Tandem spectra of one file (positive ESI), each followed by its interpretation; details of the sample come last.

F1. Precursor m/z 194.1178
strong (>30%): 135.0442 [C8H7O2+ (C3H9N lost)] 194.1174 [precursor]
medium (5-30%): 58.0656 [C3H8N+] 93.0705 [C7H9+] 107.0859 [C8H11+ (C3H5NO2 lost)] 125.9643 137.0961 [C9H13O+ (C2H3NO lost)] 157.9614
Result: Ion C11H16NO2+, likely [M+H]+ of C11H15NO2; structure open. Estimated probability 0.95. Retention 625 s.
Structure candidates for C11H15NO2 [M+H]+, most likely first: 1,3-Benzodioxolylbutanamine, CCC(N)Cc1ccc2c(c1)OCO2, p=0.10 | CNC(C)Cc1cccc(C(=O)O)c1 (in silico), p=0.04 | not listed, p=0.86

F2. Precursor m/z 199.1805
strong (>30%): 74.0966 [C4H12N+] 199.1808 [precursor]
medium (5-30%): 100.0758 [C5H10NO+ (C6H13N lost)] 114.9717 128.9510 135.9458 146.9616 153.9559 158.9618
weak (<5%): 83.0858 [C6H11+]
Result: Ion C11H23N2O+, likely [M+H]+ of C11H22N2O; structure open. Class: Organic carbonic acids and derivatives. Estimated probability 0.96. Retention 639 s.
Structure candidates for C11H22N2O [M+H]+, most likely first: 3-cyclohexyl-1,1-diethylurea, CCN(CC)C(=O)NC1CCCCC1, p=0.18 | not listed, p=0.82

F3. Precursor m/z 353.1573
strong (>30%): 353.1580 [precursor]
medium (5-30%): 123.0418 [C5H8NaO2+] 185.0425 [C6H10NaO5+]
weak (<5%): 144.9676 155.0314 [C5H8NaO4+] 251.0341 307.1513 [C15H24NaO5+ (CH2O2 lost)]
Result: Composition C16H26NaO7+; not identified further. Estimated probability 0.94. Retention 704 s.

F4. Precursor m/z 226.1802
strong (>30%): 81.0700 [C6H9+] 83.0857 [C6H11+] 90.9769 95.0858 [C7H11+] 97.1014 [C7H13+] 107.0858 [C8H11+] 163.1483 [C12H19+ (CH5NO2 lost)] 180.1749 [C12H22N+ (CH2O2 lost)] 226.1803 [precursor]
medium (5-30%): 69.0701 [C5H9+] 111.0805 [C7H11O+] 121.1015 [C9H13+] 124.1125 [C8H14N+] 181.1590 [C12H21O+ (CH3NO lost)]
Result: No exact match. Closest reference: FA 13:1;O2 ([M+H-H2O]+ 227.1642), shifted by -0.9840 (+HN -O). Ion formula C13H24NO2+. Reads as O replaced by NH (such as acid to amide). The scaffold is a hypothesis. Retention 634 s.

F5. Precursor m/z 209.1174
strong (>30%): 119.0495 [C8H7O+ (C4H10O2 lost)]
medium (5-30%): 84.9599 93.0701 [C7H9+] 102.9706 120.0529 137.0599 [C8H9O2+ (C4H8O lost)] 143.9973 168.0770
Result: Ion C12H17O3+, likely [M+H]+ of C12H16O3; structure open. Class: Benzene and substituted derivatives. Estimated probability 0.99. Retention 684 s.

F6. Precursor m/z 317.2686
strong (>30%): 57.0703 [C4H9+] 69.0702 [C5H9+] 81.0702 [C6H9+] 83.0857 [C6H11+] 95.0857 [C7H11+] 97.1014 [C7H13+] 109.1013 [C8H13+] 111.1170 [C8H15+] 245.2264 [C18H29+ (H8O4 lost)]
medium (5-30%): 55.0547 [C4H7+] 133.1016 [C10H13+] 147.1172 [C11H15+] 161.1324 [C12H17+] 175.1483
Result: Ion C18H37O4+, likely [M+H]+ of C18H36O4; structure open. Class: Fatty Acyls. Estimated probability 0.95. Retention 715 s.

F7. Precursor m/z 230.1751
strong (>30%): 121.1014 [C9H13+] 137.0964 [C9H13O+ (C3H11NO2 lost)] 177.1277 [C12H17O+ (2 H2O + NH3 lost)] 195.1382 [C12H19O2+ (H2O + NH3 lost)]
medium (5-30%): 119.0858 [C9H11+] 135.1172 [C10H15+ (C2H9NO3 lost)] 149.1328 [C11H17+ (CH7NO3 lost)] 153.1277 [C10H17O+ (C2H7NO2 lost)] 196.1417
weak (<5%): 109.1017 [C8H13+] 111.0807 [C7H11O+]
Result: Ion C12H24NO3+, likely [M+NH4]+ of C12H20O3; structure open. Class: Lactones. Estimated probability 0.96. Retention 636 s.

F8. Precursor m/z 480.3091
strong (>30%): 339.2895 [C21H39O3+]
medium (5-30%): 69.0703 [C5H9+] 81.0700 [C6H9+] 83.0859 [C6H11+] 95.0858 [C7H11+] 97.1014 [C7H13+] 109.1015 [C8H13+] 111.1172 [C8H15+] 121.1013 [C9H13+] 135.1169 [C10H15+] 265.2551 340.2946
weak (<5%): 55.0546 [C4H7+] 93.0706 [C7H9+]
Result: LPE 18:1, C23H46NO7P, [M+H]+; lysophosphatidylethanolamine by its class-specific fragments. Retention 704 s.

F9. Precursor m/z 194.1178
strong (>30%): 135.0445 [C8H7O2+ (C3H9N lost)] 194.1175 [precursor]
medium (5-30%): 58.0656 [C3H8N+] 89.9455 93.0700 [C7H9+] 137.0962 [C9H13O+ (C2H3NO lost)] 175.1528 183.9298
Result: Ion C11H16NO2+, likely [M+H]+ of C11H15NO2; structure open. Estimated probability 0.95. Retention 685 s.
Structure candidates for C11H15NO2 [M+H]+, most likely first: 1,3-Benzodioxolylbutanamine, CCC(N)Cc1ccc2c(c1)OCO2, p=0.11 | CCC(N)Cc1ccc2cc1OCO2, p=0.05 | CNC(C)Cc1cccc(C(=O)O)c1 (in silico), p=0.04 | not listed, p=0.80

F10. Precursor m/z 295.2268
strong (>30%): 71.0858 [C5H11+] 81.0702 [C6H9+] 95.0857 [C7H11+] 99.0806 [C6H11O+] 151.1121 [C10H15O+] 277.2163 [C18H29O2+ (H2O lost)] 295.2272 [precursor]
medium (5-30%): 67.0545 [C5H7+] 69.0701 [C5H9+] 79.0545 [C6H7+] 93.0702 [C7H9+] 109.1014 [C8H13+] 121.1014 [C9H13+] 137.0965 [C9H13O+]
Result: Composition C18H31O3+; not identified further. Estimated probability 1.00. Retention 659 s.

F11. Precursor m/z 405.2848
strong (>30%): 277.2167 [C18H29O2+]
medium (5-30%): 69.0701 [C5H9+] 71.0858 [C5H11+] 81.0702 [C6H9+] 85.1014 [C6H13+] 95.0860 [C7H11+] 99.0808 [C6H11O+] 113.0963 [C7H13O+] 121.1015 [C9H13+] 139.1122 [C9H15O+] 151.1121 [C10H15O+] 165.1282 [C11H17O+] 278.2218 295.2271 [C18H31O3+]
Result: Ion C21H41O7+, likely [M+H]+ of C21H40O7; structure open. Class: Fatty Acyls. Estimated probability 0.96. Retention 631 s.

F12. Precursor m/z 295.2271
strong (>30%): 195.1384 [C12H19O2+] 277.2167 [C18H29O2+ (H2O lost)]
medium (5-30%): 67.0546 [C5H7+] 71.0858 [C5H11+] 81.0702 [C6H9+] 85.1014 [C6H13+] 93.0703 [C7H9+] 95.0858 [C7H11+] 99.0805 [C6H11O+] 107.0857 [C8H11+] 109.1017 [C8H13+] 151.1121 [C10H15O+] 255.1595 295.2271 [precursor]
Result: Composition C18H31O3+; not identified further. Estimated probability 1.00. Retention 700 s.

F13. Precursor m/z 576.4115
strong (>30%): 57.0704 [C4H9+] 89.0600 [C4H9O2+] 133.0863 [C6H13O3+]
medium (5-30%): 92.0854 113.0717 121.0649 [C8H9O+] 165.0916 [C10H13O2+] 233.1911 [C16H25O+] 277.2169 [C18H29O2+] 353.1913
Result: Ion C30H58NO9+, likely [M+NH4]+ of C30H54O9; structure open. Class: Benzene and substituted derivatives. Estimated probability 0.96. Retention 711 s.
Structure candidates for C30H54O9 [M+NH4]+, most likely first: Anapoe-X-114, CC(C)(C)CC(C)(C)c1ccc(OCCOCCOCCOCCOCCOCCOCCOCCO)cc1, p=0.58 | not listed, p=0.42

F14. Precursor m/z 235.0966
strong (>30%): 119.0495 [C8H7O+] 121.0649 [C8H9O+]
medium (5-30%): 93.0701 [C7H9+] 97.0290 [C5H5O2+] 151.9185 211.9406
Result: Composition C13H15O4+; not identified further. Estimated probability 0.95. Retention 684 s.

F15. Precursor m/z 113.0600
strong (>30%): 69.0338 [C4H5O+ (C2H4O lost)] 113.0600 [precursor]
medium (5-30%): 89.0023 98.0075
Result: Composition C6H9O2+; not identified further. Estimated probability 0.96. Retention 700 s.
Structure candidates for C6H10O3 [M+H-H2O]+, most likely first: (Hydroxyethyl)methacrylate, C=C(C)C(=O)OCCO, p=0.23 | not listed, p=0.77

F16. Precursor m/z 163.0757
strong (>30%): 145.0652 [C10H9O+ (H2O lost)]
medium (5-30%): 107.0496 [C7H7O+ (C3H4O lost)] 116.9666 117.0704 [C9H9+ (CH2O2 lost)] 139.9828
weak (<5%): 80.9454
Result: Ion C10H11O2+, likely [M+H]+ of C10H10O2; structure open. Estimated probability 0.94. Retention 682 s.

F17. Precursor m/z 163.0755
strong (>30%): 105.0337 [C7H5O+ (C3H6O lost)] 163.0753 [precursor]
medium (5-30%): 116.9663 139.9823 145.0659 [C10H9O+ (H2O lost)]
Result: Composition C10H11O2+; not identified further. Estimated probability 1.00. Retention 655 s.
Structure candidates for C10H10O2 [M+H]+, most likely first: Allyl benzoate, C=CCOC(=O)c1ccccc1, p=0.48 | Benzoylacetone, CC(=O)CC(=O)c1ccccc1, p=0.17 | not listed, p=0.35

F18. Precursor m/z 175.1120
strong (>30%): 147.0808 [C10H11O+ (C2H4 lost)]
medium (5-30%): 88.0219 91.0545 [C7H7+ (C5H8O lost)] 107.0496 [C7H7O+ (C5H8 lost)] 118.0868 119.0860 [C9H11+ (C3H4O lost)]
weak (<5%): 119.0489 [C8H7O+ (C4H8 lost)] 130.0324 148.0836
Result: Composition C12H15O+; not identified further. Estimated probability 0.99. Retention 692 s.

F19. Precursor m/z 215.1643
strong (>30%): 57.0703 [C4H9+]
medium (5-30%): 137.1327 [C10H17+ (C2H6O3 lost)] 155.1431 [C10H19O+ (C2H4O2 lost)] 197.1544 [C12H21O2+ (H2O lost)]
weak (<5%): 95.0858 [C7H11+] 169.1596 [C11H21O+ (CH2O2 lost)]
Result: Ion C12H23O3+, likely [M+H]+ of C12H22O3; structure open. Estimated probability 0.88. Retention 676 s.

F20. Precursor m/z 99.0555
strong (>30%): 57.0451 [C2H5N2+ (C2H2O lost)] 99.0554 [precursor]
medium (5-30%): 56.9651 58.0291 [C2H4NO+ (C2H3N lost)] 87.0043
Result: Ion C4H7N2O+, likely [M+H]+ of C4H6N2O; structure open. Estimated probability 0.95. Retention 658 s.
Structure candidates for C4H6N2O [M+H]+, most likely first: 3,5-dimethyl-1,2,4-oxadiazole, Cc1noc(C)n1, p=0.11 | not listed, p=0.89

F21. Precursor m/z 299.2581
strong (>30%): 69.0701 [C5H9+] 81.0702 [C6H9+] 83.0857 [C6H11+] 95.0857 [C7H11+] 97.1014 [C7H13+] 109.1012 [C8H13+] 111.1167 [C8H15+]
medium (5-30%): 55.0547 [C4H7+] 57.0704 [C4H9+] 67.0546 [C5H7+] 71.0858 [C5H11+] 93.0703 [C7H9+] 133.1015 [C10H13+] 245.2266 [C18H29+ (3 H2O lost)]
Result: Composition C18H35O3+; not identified further. Estimated probability 1.00. Retention 716 s.

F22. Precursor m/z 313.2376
strong (>30%): 81.0701 [C6H9+] 85.1014 [C6H13+] 95.0858 [C7H11+] 113.0964 [C7H13O+] 121.1014 [C9H13+] 139.1120 [C9H15O+]
medium (5-30%): 57.0704 [C4H9+] 67.0545 [C5H7+] 69.0702 [C5H9+] 93.0702 [C7H9+] 97.1014 [C7H13+] 149.0961 [C10H13O+] 165.1280 [C11H17O+] 277.2170 [C18H29O2+ (2 H2O lost)]
Result: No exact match. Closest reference: FA 18:1;O2 ([M+H-H2O]+ 297.2424), shifted by +15.9949 (+O). Ion formula C18H33O4+. Suggests an extra oxygen (hydroxylated or oxidized form). The formula is firmer than the structure. Retention 700 s.

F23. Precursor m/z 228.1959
strong (>30%): 81.0701 [C6H9+] 83.0857 [C6H11+] 95.0858 [C7H11+] 97.1014 [C7H13+] 109.1015 [C8H13+] 175.1484 [C13H19+ (2 H2O + NH3 lost)]
medium (5-30%): 55.0547 [C4H7+] 67.0545 [C5H7+] 69.0703 [C5H9+] 93.0701 [C7H9+] 119.0859 [C9H11+] 133.1013 [C10H13+ (C3H13NO2 lost)] 151.1480 [C11H19+ (C2H7NO2 lost)] 193.1588 [C13H21O+ (H2O + NH3 lost)]
Result: Composition C13H26NO2+; not identified further. Class: Fatty Acyls. Estimated probability 1.00. Retention 678 s.

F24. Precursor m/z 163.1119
strong (>30%): 107.0493 [C7H7O+ (C4H8 lost)] 135.0806 [C9H11O+ (C2H4 lost)] 163.1119 [precursor]
medium (5-30%): 108.0527
weak (<5%): 136.0840
Result: Composition C11H15O+; not identified further. Estimated probability 1.00. Retention 668 s.
Structure candidates for C11H16O2 [M+H-H2O]+, most likely first: 1-(4-ethoxyphenyl)propan-1-ol, CCOc1ccc(C(O)CC)cc1, p=0.18 | not listed, p=0.82

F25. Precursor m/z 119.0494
strong (>30%): 91.0545 [C7H7+ (CO lost)] 109.0651 119.0495 [precursor]
medium (5-30%): 58.0656 59.0735 65.0389 [C5H5+ (C3H2O lost)]
Result: Composition C8H7O+; not identified further. Estimated probability 1.00. Retention 621 s.

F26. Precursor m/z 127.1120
strong (>30%): 69.0702 [C5H9+ (C3H6O lost)] 109.1016 [C8H13+ (H2O lost)]
medium (5-30%): 59.0608 67.0546 [C5H7+ (C3H8O lost)] 71.0496 [C4H7O+ (C4H8 lost)] 81.0703 [C6H9+ (C2H6O lost)]
weak (<5%): 60.9579 65.9441 75.9907 84.9605 127.1122 [precursor]
Result: Composition C8H15O+; not identified further. Estimated probability 1.00. Retention 692 s.
Structure candidates for C8H14O [M+H]+, most likely first: sulcatone, CC(=O)CCC=C(C)C, p=0.16 | 5-Octen-2-one, CCC=CCCC(C)=O, p=0.05 | 5-Methyl-5-hepten-2-one, CC=C(C)CCC(C)=O, p=0.05 | not listed, p=0.74

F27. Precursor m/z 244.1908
strong (>30%): 163.1483 [C12H19+ (CH7NO3 lost)] 180.1749 [C12H22N+ (CH2O2 + H2O lost)] 226.1805 [C13H24NO2+ (H2O lost)]
medium (5-30%): 81.0702 [C6H9+] 83.0857 [C6H11+] 95.0857 [C7H11+] 97.1014 [C7H13+] 107.0858 [C8H11+] 111.0807 [C7H11O+] 121.1016 [C9H13+] 173.1326 [C13H17+ (H9NO3 lost)] 181.1590 [C12H21O+ (CH5NO2 lost)] 198.1855 [C12H24NO+ (CH2O2 lost)] 227.1840
Result: Ion C13H26NO3+, likely [M+H]+ of C13H25NO3; structure open. Class: Fatty Acyls. Estimated probability 0.98. Retention 634 s.
Structure candidates for C13H25NO3 [M+H]+, most likely first: 13-amino-13-oxotridecanoic acid, NC(=O)CCCCCCCCCCCC(=O)O (in silico), p=0.21 | not listed, p=0.79

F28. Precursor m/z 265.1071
strong (>30%): 69.0338 [C4H5O+] 81.0336 [C5H5O+] 83.0494 [C5H7O+] 119.0494 [C8H7O+] 129.0548 [C6H9O3+]
medium (5-30%): 55.0547 [C4H7+] 57.0337 [C3H5O+] 85.0285 [C4H5O2+] 104.8906 111.0442 [C6H7O2+]
Result: Composition C14H17O5+; not identified further. Class: Benzene and substituted derivatives. Estimated probability 1.00. Retention 688 s.

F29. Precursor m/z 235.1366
strong (>30%): 105.0009 [C3H5O2S+] 119.0494 123.0112 [C3H7O3S+]
medium (5-30%): 57.0703 [C4H9+] 71.0859 [C5H11+] 101.0286 120.0530 211.9407
Result: Ion C11H23O3S+, likely [M+H]+ of C11H22O3S; structure open. Estimated probability 0.97. Retention 707 s.

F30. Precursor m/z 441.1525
strong (>30%): 119.0495 [C8H7O+] 441.1528 [precursor]
medium (5-30%): 120.0529 305.0994 [C14H18NaO6+]
Result: Ion C22H26NaO8+, likely [M+Na]+ of C22H26O8; structure open. Class: Benzene and substituted derivatives. Estimated probability 0.95. Retention 649 s.

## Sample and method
Run type: pooled QC
Method: positive mode, data-dependent MS2, Q Exactive
Dataset: Metabolomics Workbench ST000288 - GNPS - Metabolomic profiling of AML Cell Lines
Accession: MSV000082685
